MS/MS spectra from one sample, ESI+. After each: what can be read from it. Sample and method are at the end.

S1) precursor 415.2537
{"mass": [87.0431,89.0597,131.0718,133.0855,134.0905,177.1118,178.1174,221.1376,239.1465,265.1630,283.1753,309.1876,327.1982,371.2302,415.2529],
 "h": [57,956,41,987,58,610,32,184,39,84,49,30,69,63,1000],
 "label": ["C4H7O2+","C4H9O2+ (piece *CCOCCO)","","C6H13O3+ (piece *CCOCCOCCO)","","C8H17O4+ (piece *CCOCCOCCOCCO)","","C10H21O5+ (piece *CCOCCOCCOCCOCCO)","","C12H25O6+ (piece *CCOCCOCCOCCOCCOCCO)","C12H27O7+ (piece *OCCOCCOCCOCCOCCOCCO)","","","","C18H39O10+ (precursor)"]}
Interpretation: Nonaethylene glycol, C18H38O10, [M+H]+, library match (level 2). SMILES OCCOCCOCCOCCOCCOCCOCCOCCOCCO. RT = 2.6 min

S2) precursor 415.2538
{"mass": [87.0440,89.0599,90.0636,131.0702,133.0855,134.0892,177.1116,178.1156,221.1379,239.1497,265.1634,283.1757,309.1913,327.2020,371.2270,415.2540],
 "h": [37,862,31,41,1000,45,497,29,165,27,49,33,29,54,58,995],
 "label": ["C4H7O2+","C4H9O2+ (piece *CCOCCO)","","C6H11O3+","C6H13O3+ (piece *CCOCCOCCO)","","C8H17O4+ (piece *CCOCCOCCOCCO)","","C10H21O5+ (piece *CCOCCOCCOCCOCCO)","C10H23O6+ (piece *OCCOCCOCCOCCOCCO)","C12H25O6+ (piece *CCOCCOCCOCCOCCOCCO)","C12H27O7+ (piece *OCCOCCOCCOCCOCCOCCO)","C14H29O7+ (piece *CCOCCOCCOCCOCCOCCOCCO)","C14H31O8+ (piece *OCCOCCOCCOCCOCCOCCOCCO)","C16H35O9+","C18H39O10+ (precursor)"]}
Interpretation: C18H38O10, seen as [M+H]+. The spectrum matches Nonaethylene glycol, OCCOCCOCCOCCOCCOCCOCCOCCOCCO (MSI level 2). RT = 2.6 min

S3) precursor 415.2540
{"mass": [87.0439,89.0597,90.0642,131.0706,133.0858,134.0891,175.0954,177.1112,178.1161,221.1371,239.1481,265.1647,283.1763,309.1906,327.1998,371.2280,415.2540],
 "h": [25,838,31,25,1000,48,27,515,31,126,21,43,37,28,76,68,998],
 "label": ["C4H7O2+","C4H9O2+ (piece *CCOCCO)","","C6H11O3+","C6H13O3+ (piece *CCOCCOCCO)","","C8H15O4+","C8H17O4+ (piece *CCOCCOCCOCCO)","","C10H21O5+ (piece *CCOCCOCCOCCOCCO)","C10H23O6+ (piece *OCCOCCOCCOCCOCCO)","C12H25O6+ (piece *CCOCCOCCOCCOCCOCCO)","","C14H29O7+ (piece *CCOCCOCCOCCOCCOCCOCCO)","C14H31O8+ (piece *OCCOCCOCCOCCOCCOCCOCCO)","C16H35O9+","C18H39O10+ (precursor)"]}
Interpretation: Level 2: Nonaethylene glycol | C18H38O10 | [M+H]+ | OCCOCCOCCOCCOCCOCCOCCOCCOCCO. RT = 2.6 min

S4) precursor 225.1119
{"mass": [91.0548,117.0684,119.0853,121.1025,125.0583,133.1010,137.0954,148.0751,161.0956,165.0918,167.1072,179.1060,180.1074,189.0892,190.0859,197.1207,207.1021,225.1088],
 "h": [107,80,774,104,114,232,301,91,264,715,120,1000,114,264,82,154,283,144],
 "label": ["C7H7+","","C9H11+","","","C10H13+","C9H13O+","","C11H13O+","","C10H15O2+","C11H15O2+","","","","","C12H15O3+",""]}
Interpretation: Ion formula C12H17O4+; adduct and structure open. RT = 2.7 min

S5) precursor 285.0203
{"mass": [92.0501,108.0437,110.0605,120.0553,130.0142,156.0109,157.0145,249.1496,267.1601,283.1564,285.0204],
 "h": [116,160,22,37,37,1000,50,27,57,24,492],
 "label": ["C6H6N+","C6H6NO+","C6H8NO+","","","C6H6NO2S+","","","","","C10H10ClN4O2S+ (precursor)"]}
Interpretation: Level 2: Sulfachloropyridazine | C10H9ClN4O2S | [M+H]+ | Nc1ccc(S(=O)(=O)Nc2ccc(Cl)nn2)cc1 Could also be Sulfaclozine (Nc1ccc(S(=O)(=O)Nc2cncc(Cl)n2)cc1). RT = 2.8 min

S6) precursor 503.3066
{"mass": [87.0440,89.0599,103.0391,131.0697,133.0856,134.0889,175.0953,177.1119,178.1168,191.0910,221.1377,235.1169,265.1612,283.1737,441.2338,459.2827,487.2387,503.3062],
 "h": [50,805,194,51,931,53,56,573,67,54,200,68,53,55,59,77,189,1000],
 "label": ["C4H7O2+","C4H9O2+","","C6H11O3+","C6H13O3+","","C8H15O4+","C8H17O4+","","","C10H21O5+","","","C12H27O7+","","","","C22H47O12+ (precursor)"]}
Interpretation: C22H46O12, [M+H]+: undecaethylene glycol or an isomer (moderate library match). OCCOCCOCCOCCOCCOCCOCCOCCOCCOCCOCCO. RT = 2.8 min

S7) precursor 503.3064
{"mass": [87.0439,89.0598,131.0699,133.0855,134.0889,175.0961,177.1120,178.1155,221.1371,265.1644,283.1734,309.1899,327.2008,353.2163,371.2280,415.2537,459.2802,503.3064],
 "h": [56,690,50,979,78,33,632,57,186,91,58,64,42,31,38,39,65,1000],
 "label": ["C4H7O2+","C4H9O2+ (piece *CCOCCO)","C6H11O3+","C6H13O3+ (piece *CCOCCOCCO)","","C8H15O4+","C8H17O4+ (piece *CCOCCOCCOCCO)","","C10H21O5+ (piece *CCOCCOCCOCCOCCO)","C12H25O6+ (piece *CCOCCOCCOCCOCCOCCO)","C12H27O7+ (piece *OCCOCCOCCOCCOCCOCCO)","","C14H31O8+ (piece *OCCOCCOCCOCCOCCOCCOCCO)","","","","","C22H47O12+ (precursor)"]}
Interpretation: Level 2: undecaethylene glycol | C22H46O12 | [M+H]+ | OCCOCCOCCOCCOCCOCCOCCOCCOCCOCCOCCO. RT = 2.8 min

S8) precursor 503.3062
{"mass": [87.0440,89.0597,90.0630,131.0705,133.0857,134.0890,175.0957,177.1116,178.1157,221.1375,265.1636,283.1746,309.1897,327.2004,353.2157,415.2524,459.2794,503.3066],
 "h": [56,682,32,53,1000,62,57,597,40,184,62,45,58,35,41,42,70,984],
 "label": ["C4H7O2+","C4H9O2+ (piece *CCOCCO)","","C6H11O3+","C6H13O3+ (piece *CCOCCOCCO)","","C8H15O4+","C8H17O4+ (piece *CCOCCOCCOCCO)","","C10H21O5+ (piece *CCOCCOCCOCCOCCO)","C12H25O6+ (piece *CCOCCOCCOCCOCCOCCO)","C12H27O7+ (piece *OCCOCCOCCOCCOCCOCCO)","","C14H31O8+ (piece *OCCOCCOCCOCCOCCOCCOCCO)","","","","C22H47O12+ (precursor)"]}
Interpretation: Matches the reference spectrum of undecaethylene glycol. Formula C22H46O12, ion [M+H]+, structure OCCOCCOCCOCCOCCOCCOCCOCCOCCOCCOCCO. RT = 2.8 min

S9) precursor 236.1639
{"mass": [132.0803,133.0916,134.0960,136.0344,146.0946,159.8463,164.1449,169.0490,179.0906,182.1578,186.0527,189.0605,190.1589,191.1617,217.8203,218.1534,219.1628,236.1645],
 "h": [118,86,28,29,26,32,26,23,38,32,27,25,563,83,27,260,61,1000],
 "label": ["C9H10N+","","","","","","","","","","","","C13H20N+","","","C14H20NO+","","C14H22NO2+ (precursor)"]}
Interpretation: Ion formula C14H22NO2+; adduct and structure open. RT = 2.9 min

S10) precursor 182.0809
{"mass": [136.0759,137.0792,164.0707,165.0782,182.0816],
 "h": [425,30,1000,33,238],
 "label": ["C8H10NO+","","C9H10NO2+","","C9H12NO3+ (precursor)"]}
Interpretation: Ion formula C9H12NO3+; adduct and structure open. RT = 3.0 min

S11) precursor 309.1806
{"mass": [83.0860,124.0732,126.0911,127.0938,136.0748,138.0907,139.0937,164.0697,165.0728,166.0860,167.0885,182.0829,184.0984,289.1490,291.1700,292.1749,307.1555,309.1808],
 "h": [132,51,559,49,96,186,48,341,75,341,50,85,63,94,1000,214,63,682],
 "label": ["C6H11+","","C7H12NO+","","C8H10NO+","C8H12NO+","","C9H10NO2+","","C9H12NO2+","","","","","C16H23N2O3+","","","C16H25N2O4+ (precursor)"]}
Interpretation: Ion formula C16H25N2O4+; adduct and structure open. RT = 3.0 min

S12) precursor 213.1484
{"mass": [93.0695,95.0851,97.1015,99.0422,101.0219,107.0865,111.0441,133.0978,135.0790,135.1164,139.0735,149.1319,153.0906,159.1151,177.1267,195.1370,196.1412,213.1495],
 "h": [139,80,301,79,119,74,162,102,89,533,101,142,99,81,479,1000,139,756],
 "label": ["C7H9+","C7H11+","C7H13+","","","","C6H7O2+","","","C10H15+","","C11H17+","C9H13O2+","","C12H17O+","C12H19O2+","","C12H21O3+ (precursor)"]}
Interpretation: Ion formula C12H21O3+; adduct and structure open. RT = 3.3 min

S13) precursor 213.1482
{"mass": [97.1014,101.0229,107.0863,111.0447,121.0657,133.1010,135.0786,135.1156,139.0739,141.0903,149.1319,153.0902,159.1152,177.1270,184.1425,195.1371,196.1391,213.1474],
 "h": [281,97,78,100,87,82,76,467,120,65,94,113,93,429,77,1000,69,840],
 "label": ["C7H13+","C4H5O3+","C8H11+","C6H7O2+","","C10H13+","","C10H15+","","C8H13O2+","C11H17+","C9H13O2+","","C12H17O+","","C12H19O2+","","C12H21O3+ (precursor)"]}
Interpretation: Ion formula C12H21O3+; adduct and structure open. RT = 3.3 min

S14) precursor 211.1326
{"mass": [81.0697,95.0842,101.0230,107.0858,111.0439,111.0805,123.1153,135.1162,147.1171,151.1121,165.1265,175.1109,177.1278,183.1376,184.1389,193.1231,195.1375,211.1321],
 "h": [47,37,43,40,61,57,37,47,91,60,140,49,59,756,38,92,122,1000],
 "label": ["C6H9+","","C4H5O3+","C8H11+","C6H7O2+","C7H11O+","","C10H15+","C11H15+","C10H15O+","C11H17O+","C12H15O+","","C11H19O2+","","","","C12H19O3+ (precursor)"]}
Interpretation: Ion formula C12H19O3+; adduct and structure open. May be an in-source fragment. RT = 3.3 min

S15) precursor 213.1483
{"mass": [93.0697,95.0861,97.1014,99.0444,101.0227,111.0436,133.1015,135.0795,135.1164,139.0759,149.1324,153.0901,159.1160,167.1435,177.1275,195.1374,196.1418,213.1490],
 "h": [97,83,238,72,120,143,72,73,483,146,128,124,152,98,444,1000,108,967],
 "label": ["C7H9+","C7H11+","C7H13+","C5H7O2+","","C6H7O2+","","C9H11O+","C10H15+","C8H11O2+","","C9H13O2+","","","C12H17O+","C12H19O2+","","C12H21O3+ (precursor)"]}
Interpretation: Level 3: related to the [M+H-H2O]+ ion of 3-hydroxylauric acid, CCCCCCCCCC(O)CC(=O)O, with +O -H2 (+13.9793 Da). Ion formula C12H21O3+. The scaffold is a hypothesis. RT = 3.4 min

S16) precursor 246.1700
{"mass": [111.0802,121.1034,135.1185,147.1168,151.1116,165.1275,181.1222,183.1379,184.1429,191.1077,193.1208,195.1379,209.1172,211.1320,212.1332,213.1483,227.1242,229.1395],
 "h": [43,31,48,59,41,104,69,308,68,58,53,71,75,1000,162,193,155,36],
 "label": ["C7H11O+","","","C11H15+","C10H15O+","C11H17O+","C11H17O2+","C11H19O2+","","","","","","C12H19O3+","","","",""]}
Interpretation: Ion formula C12H24NO4+; adduct and structure open. RT = 3.4 min

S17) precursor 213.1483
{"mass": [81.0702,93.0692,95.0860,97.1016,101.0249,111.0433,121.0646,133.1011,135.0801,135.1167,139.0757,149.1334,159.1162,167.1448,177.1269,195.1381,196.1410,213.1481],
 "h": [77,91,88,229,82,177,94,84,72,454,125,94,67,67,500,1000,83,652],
 "label": ["C6H9+","C7H9+","C7H11+","C7H13+","","C6H7O2+","","","C9H11O+","C10H15+","C8H11O2+","","","","C12H17O+","C12H19O2+","","C12H21O3+ (precursor)"]}
Interpretation: Level 3: related to the [M+H-H2O]+ ion of 3-hydroxylauric acid, CCCCCCCCCC(O)CC(=O)O, with +O -H2 (+13.9793 Da). Ion formula C12H21O3+. The link is tentative. Possibly an in-source product of S16. RT = 3.4 min

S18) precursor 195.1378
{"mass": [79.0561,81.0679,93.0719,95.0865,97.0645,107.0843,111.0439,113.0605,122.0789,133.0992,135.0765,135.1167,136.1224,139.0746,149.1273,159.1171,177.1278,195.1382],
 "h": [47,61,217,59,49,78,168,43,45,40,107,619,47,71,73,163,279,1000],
 "label": ["","","","","C6H9O+","","C6H7O2+","C6H9O2+","","","","C10H15+","","C8H11O2+","","C12H15+","C12H17O+","C12H19O2+ (precursor)"]}
Interpretation: Ion formula C12H19O2+; adduct and structure open. Another ion of the same compound would help confirm this. RT = 3.4 min

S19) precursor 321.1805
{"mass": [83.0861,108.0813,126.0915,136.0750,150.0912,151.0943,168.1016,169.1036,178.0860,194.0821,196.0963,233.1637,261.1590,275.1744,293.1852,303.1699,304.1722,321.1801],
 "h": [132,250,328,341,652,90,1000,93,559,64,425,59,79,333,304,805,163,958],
 "label": ["C6H11+","C7H10N+","C7H12NO+","C8H10NO+","C9H12NO+","","C9H14NO2+","","C10H12NO2+","","C10H14NO3+","C14H21N2O+","C15H21N2O2+","C16H23N2O2+","C16H25N2O3+","C17H23N2O3+","","C17H25N2O4+ (precursor)"]}
Interpretation: Ion formula C17H25N2O4+; adduct and structure open. RT = 3.4 min

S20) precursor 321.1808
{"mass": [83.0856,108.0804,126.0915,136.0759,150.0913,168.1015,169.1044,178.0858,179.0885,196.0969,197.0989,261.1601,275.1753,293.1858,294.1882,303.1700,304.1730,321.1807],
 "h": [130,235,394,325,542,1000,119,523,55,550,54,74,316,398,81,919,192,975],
 "label": ["C6H11+","C7H10N+","C7H12NO+","C8H10NO+","C9H12NO+","C9H14NO2+","","C10H12NO2+","","C10H14NO3+","","C15H21N2O2+","C16H23N2O2+","C16H25N2O3+","","C17H23N2O3+","","C17H25N2O4+ (precursor)"]}
Interpretation: Ion formula C17H25N2O4+; adduct and structure open. RT = 3.5 min

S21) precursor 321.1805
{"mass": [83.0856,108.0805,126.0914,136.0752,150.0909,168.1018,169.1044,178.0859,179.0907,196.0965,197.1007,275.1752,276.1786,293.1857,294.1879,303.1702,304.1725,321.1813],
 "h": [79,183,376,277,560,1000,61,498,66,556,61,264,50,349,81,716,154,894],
 "label": ["C6H11+","C7H10N+","C7H12NO+","C8H10NO+","C9H12NO+","C9H14NO2+","","C10H12NO2+","","C10H14NO3+","","C16H23N2O2+","","C16H25N2O3+","","C17H23N2O3+","","C17H25N2O4+ (precursor)"]}
Interpretation: Ion formula C17H25N2O4+; adduct and structure open. RT = 3.5 min

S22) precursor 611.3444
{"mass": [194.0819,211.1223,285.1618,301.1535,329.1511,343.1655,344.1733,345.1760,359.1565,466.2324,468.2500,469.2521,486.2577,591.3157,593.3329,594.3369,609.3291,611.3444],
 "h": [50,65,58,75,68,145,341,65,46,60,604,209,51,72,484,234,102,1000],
 "label": ["","C14H15N2+","","C17H21N2O3+","C21H19N3O+•","C19H23N2O4+","C19H24N2O4+•","","C14H23N4O7+","C26H32N3O5+","","","C26H36N3O6+","","C33H45N4O6+","","","C33H47N4O7+ (precursor)"]}
Interpretation: Ion C33H47N4O7+, likely [M+H]+ of C33H46N4O7; structure open. RT = 3.5 min.
Candidates for C33H46N4O7 [M+H]+, with the chance of each: CCC1C(C=C2NC(Cc3[nH]c(CC4NC(=O)C(C(C)O)=C4C)c(C)c3CCC(=O)O)=C(CCC(=O)O)C2C)NC(=O)C1C, p=6%; CC=C1C(O)NC(Cc2[nH]c(C=c3[nH]c(=C(O)C4NC(=O)C(C)C4CC)c(C)c3CCC(=O)O)c(CCC(=O)O)c2C)C1C, p=6%; none of these, p=88%

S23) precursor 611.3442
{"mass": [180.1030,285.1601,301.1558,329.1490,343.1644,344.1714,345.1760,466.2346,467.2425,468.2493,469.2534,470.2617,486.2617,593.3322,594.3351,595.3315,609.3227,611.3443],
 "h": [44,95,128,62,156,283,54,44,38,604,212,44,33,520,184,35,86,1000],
 "label": ["","C17H21N2O2+","C20H19N3+•","C18H21N2O4+","C19H23N2O4+","C16H26NO7+","","","C28H35O6+","C26H34N3O5+","","","C31H36NO4+","C33H45N4O6+","","","","C33H47N4O7+ (precursor)"]}
Interpretation: Ion C33H47N4O7+, likely [M+H]+ of C33H46N4O7; structure open. Likely class: Tetrapyrroles and derivatives. RT = 3.5 min.
Candidates for C33H46N4O7 [M+H]+, with the chance of each: CCC1C(C=C2NC(Cc3[nH]c(CC4NC(=O)C(C(C)O)=C4C)c(C)c3CCC(=O)O)=C(CCC(=O)O)C2C)NC(=O)C1C, p=6%; CC=C1C(O)NC(Cc2[nH]c(C=c3[nH]c(=C(O)C4NC(=O)C(C)C4CC)c(C)c3CCC(=O)O)c(CCC(=O)O)c2C)C1C, p=6%; none of these, p=88%

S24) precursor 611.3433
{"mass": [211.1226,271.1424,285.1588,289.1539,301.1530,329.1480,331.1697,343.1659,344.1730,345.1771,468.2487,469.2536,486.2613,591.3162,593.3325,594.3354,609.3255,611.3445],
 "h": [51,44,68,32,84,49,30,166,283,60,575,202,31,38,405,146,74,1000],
 "label": ["C14H15N2+","","C17H21N2O2+","C16H21N2O3+","C17H21N2O3+","C18H21N2O4+","C23H23O2+","C19H23N2O4+","C19H24N2O4+•","","C26H34N3O5+","","","","C33H45N4O6+","","","C33H47N4O7+ (precursor)"]}
Interpretation: Ion C33H47N4O7+, likely [M+H]+ of C33H46N4O7; structure open. RT = 3.5 min.
Candidates for C33H46N4O7 [M+H]+, with the chance of each: CCC1C(C=C2NC(Cc3[nH]c(CC4NC(=O)C(C(C)O)=C4C)c(C)c3CCC(=O)O)=C(CCC(=O)O)C2C)NC(=O)C1C, p=6%; CC=C1C(O)NC(Cc2[nH]c(C=c3[nH]c(=C(O)C4NC(=O)C(C)C4CC)c(C)c3CCC(=O)O)c(CCC(=O)O)c2C)C1C, p=6%; none of these, p=88%

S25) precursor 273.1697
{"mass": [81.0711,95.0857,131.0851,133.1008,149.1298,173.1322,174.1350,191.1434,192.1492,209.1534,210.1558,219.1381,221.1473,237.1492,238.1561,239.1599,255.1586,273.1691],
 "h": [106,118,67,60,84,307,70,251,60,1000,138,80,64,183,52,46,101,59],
 "label": ["","C7H11+","C10H11+","C10H13+","","C13H17+","","C13H19O+","","C13H21O2+","","C14H19O2+","","C14H21O3+","","","C14H23O4+","C14H25O5+ (precursor)"]}
Interpretation: Ion formula C14H25O5+; adduct and structure open. RT = 3.7 min

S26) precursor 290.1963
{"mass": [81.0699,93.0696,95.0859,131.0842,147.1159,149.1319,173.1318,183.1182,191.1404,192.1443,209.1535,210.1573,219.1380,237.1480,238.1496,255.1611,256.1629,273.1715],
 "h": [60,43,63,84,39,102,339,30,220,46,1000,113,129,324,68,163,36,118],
 "label": ["C6H9+","C7H9+","C7H11+","","","C11H17+","C13H17+","","","","C13H21O2+","","C14H19O2+","C14H21O3+","","","",""]}
Interpretation: Ion C14H28NO5+, likely [M+NH4]+ of C14H24O5; structure open. RT = 3.7 min

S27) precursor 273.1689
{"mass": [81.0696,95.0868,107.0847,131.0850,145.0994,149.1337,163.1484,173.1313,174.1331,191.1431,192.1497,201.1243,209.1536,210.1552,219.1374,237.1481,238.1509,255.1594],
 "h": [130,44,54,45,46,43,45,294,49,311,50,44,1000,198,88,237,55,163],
 "label": ["C6H9+","","C8H11+","C10H11+","","","C12H19+","C13H17+","","C13H19O+","","","C13H21O2+","","C14H19O2+","C14H21O3+","","C14H23O4+"]}
Interpretation: Ion formula C14H25O5+; adduct and structure open. RT = 3.7 min

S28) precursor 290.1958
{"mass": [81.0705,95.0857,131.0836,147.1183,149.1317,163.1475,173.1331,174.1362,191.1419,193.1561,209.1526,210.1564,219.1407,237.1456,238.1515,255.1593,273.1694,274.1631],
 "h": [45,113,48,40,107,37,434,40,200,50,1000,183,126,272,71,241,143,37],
 "label": ["C6H9+","C7H11+","","","C11H17+","","C13H17+","","C13H19O+","","C13H21O2+","","","","","C14H23O4+","C14H25O5+",""]}
Interpretation: Ion C14H28NO5+, likely [M+NH4]+ of C14H24O5; structure open. RT = 3.7 min

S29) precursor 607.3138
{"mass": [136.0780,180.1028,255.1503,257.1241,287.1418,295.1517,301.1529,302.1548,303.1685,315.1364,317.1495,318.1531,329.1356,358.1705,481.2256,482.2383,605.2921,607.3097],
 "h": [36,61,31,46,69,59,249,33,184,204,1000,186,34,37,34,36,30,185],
 "label": ["","","","C10H17N4O4+","C21H19O+","","C17H21N2O3+","","C17H23N2O3+","","C17H21N2O4+","","","","","","","C33H43N4O7+ (precursor)"]}
Interpretation: Ion C33H43N4O7+, likely [M+H]+ of C33H42N4O7; structure open. RT = 3.8 min.
Candidates for C33H42N4O7 [M+H]+, with the chance of each: C=CC1=C(C)C(Cc2[nH]c(Cc3[nH]c(C=C4NC(=O)C(C)C4CC)c(C)c3CCC(=O)O)c(CC(O)C(=O)O)c2C)NC1=O, p=8%; C=CC1=C(C)C(Cc2[nH]c(Cc3[nH]c(C=C4NC(=O)C(C)C4CCO)c(C)c3CCC(=O)O)c(CCC(=O)O)c2C)NC1=O, p=4%; C=CC1=C(C)C(Cc2[nH]c(Cc3[nH]c(C=C4NC(=O)C(C)C4C(C)O)c(C)c3CCC(=O)O)c(CCC(=O)O)c2C)NC1=O, p=4%; CC=C1C(=O)NC(Cc2[nH]c(Cc3[nH]c(C=C4NC(=O)C(C)C4CC)c(C)c3CCC(=O)O)c(CCC(=O)O)c2C)C1=CO, p=3%; none of these, p=81%

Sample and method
Species: Homo sapiens
Instrument: maXis impact HD
Study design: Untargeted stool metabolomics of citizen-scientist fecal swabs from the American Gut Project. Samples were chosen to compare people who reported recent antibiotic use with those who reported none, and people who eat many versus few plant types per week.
Extract: 90% ethanol-water
Material: stool (fecal swab)
Method: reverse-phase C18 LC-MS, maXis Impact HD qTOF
Study: American Gut Phase 1 - Metabolomics
